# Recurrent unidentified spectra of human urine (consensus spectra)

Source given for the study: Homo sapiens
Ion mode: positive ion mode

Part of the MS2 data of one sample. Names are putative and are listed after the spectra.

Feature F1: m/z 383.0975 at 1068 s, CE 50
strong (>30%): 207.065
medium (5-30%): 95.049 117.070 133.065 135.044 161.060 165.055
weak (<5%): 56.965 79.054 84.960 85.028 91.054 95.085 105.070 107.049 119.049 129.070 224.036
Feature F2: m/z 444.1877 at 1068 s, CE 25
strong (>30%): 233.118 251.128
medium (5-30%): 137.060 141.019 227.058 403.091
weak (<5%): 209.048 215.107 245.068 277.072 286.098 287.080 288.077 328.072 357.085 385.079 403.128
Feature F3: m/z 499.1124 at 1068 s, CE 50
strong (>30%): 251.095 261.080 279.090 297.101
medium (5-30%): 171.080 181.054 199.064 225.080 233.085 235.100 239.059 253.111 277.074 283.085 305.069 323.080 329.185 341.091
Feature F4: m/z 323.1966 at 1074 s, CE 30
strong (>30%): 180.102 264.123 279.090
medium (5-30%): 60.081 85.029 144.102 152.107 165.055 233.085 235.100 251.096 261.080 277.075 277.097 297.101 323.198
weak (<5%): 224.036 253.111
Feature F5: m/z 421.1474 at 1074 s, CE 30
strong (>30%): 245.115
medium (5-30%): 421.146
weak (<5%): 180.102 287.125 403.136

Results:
F1 (383.0975): Likely formula C17H18O10 ([M+H]+, ion C17H19O10+).
F2 (444.1877): Likely formula C20H26O10 ([M+NH4]+, ion C20H30NO10+). Likely class: Organooxygen compounds.
Possible structures for C20H26O10 [M+NH4]+ (probability): delta-CEHC glucuronide, Cc1cc(OC2OC(C(=O)O)C(O)C(O)C2O)cc2c1OC(C)(CCC(=O)O)CC2 (19%) | not listed (81%)
F3 (499.1124): Precursor ion composition C18H27O14S+; no structure assigned.
F4 (323.1966): Composition C17H27N2O4+; not identified further. Confidence 0.95.
F5 (421.1474): Composition C19H26NaO9+; not identified further.
